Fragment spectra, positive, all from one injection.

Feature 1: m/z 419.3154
198.0658|2,150.0310|4,149.0228|100 C8H5O3+,141.0686|6,131.0860|21 C10H11+,121.0274|23 C7H5O2+,103.0720|21,72.0888|7,
71.0854|61 C5H11+,69.0679|20,57.0699|41 C4H9+
Result: Ion C26H43O4+, likely [M+H]+ of C26H42O4; structure open. Confidence 0.96. RT 11.7 min.
Structure candidates for C26H42O4 [M+H]+, most likely first: Diisononyl phthalate, CC(C)CCCCCCOC(=O)c1ccccc1C(=O)OCCCCCCC(C)C: 0.30; Bis(3,5,5-trimethylhexyl) phthalate, CC(CCOC(=O)c1ccccc1C(=O)OCCC(C)CC(C)(C)C)CC(C)(C)C: 0.07; Octyl decyl phthalate, CCCCCCCCCCOC(=O)c1ccccc1C(=O)OCCCCCCCC: 0.05; Dinonyl phthalate, CCCCCCCCCOC(=O)c1ccccc1C(=O)OCCCCCCCCC: 0.04; CC(C)CCCCCCCOC(=O)c1ccccc1C(=O)OCCCCCC(C)C: 0.04; other: 0.50

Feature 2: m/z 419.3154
251.1159|6,167.0332|20 C8H7O4+,155.0847|9 C12H11+,150.0283|4,149.1521|4,149.0229|73 C8H5O3+,95.0838|7,85.1015|100 C6H13+,
71.0849|42 C5H11+,57.0703|89 C4H9+
Result: Level 4: C26H42O4 | [M+H]+. RT 11.7 min.

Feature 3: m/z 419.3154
376.2588|23 C23H36O4+•,201.0344|7,149.0228|100 C8H5O3+,87.1066|20,85.1008|36 C6H13+,71.0847|94 C5H11+,57.0698|29 C4H9+
Result: Formula C26H42O4 ([M+H]+), rings plus double bonds: 6. No structure assigned. RT 11.7 min.

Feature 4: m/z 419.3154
206.1074|12,196.0724|37 C10H12O4+•,186.0479|50,185.0393|28,158.0957|12,149.0228|93 C8H5O3+,145.0633|41,121.1024|5,
121.0280|100 C7H5O2+,93.0332|100 C6H5O+,65.0388|28 C5H5+,57.0705|69 C4H9+,55.0541|32 C4H7+
Result: Ion C26H43O4+, likely [M+H]+ of C26H42O4; structure open. Likely class: Benzene and substituted derivatives. Confidence 0.91. RT 11.8 min.
Structure candidates for C26H42O4 [M+H]+, most likely first: Octyl decyl phthalate, CCCCCCCCCCOC(=O)c1ccccc1C(=O)OCCCCCCCC: 0.07; Diisononyl phthalate, CC(C)CCCCCCOC(=O)c1ccccc1C(=O)OCCCCCCC(C)C: 0.03; other: 0.90

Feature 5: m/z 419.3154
406.1734|4,376.2596|2,362.0670|4,269.0486|13,150.0270|6,149.0229|100 C8H5O3+,90.9760|5,87.0438|26 C4H7O2+,
85.1010|20 C6H13+,83.0495|15 C5H7O+,71.0855|64 C5H11+,57.0700|33 C4H9+
Result: C26H43O4+ fits the precursor and fragments; [M+H]+ of C26H42O4. Structure not assigned. RT 11.7 min.

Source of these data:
Organism: Tunicata
Mass spectrometer: 6545 Q-TOF LC/MS
Preparation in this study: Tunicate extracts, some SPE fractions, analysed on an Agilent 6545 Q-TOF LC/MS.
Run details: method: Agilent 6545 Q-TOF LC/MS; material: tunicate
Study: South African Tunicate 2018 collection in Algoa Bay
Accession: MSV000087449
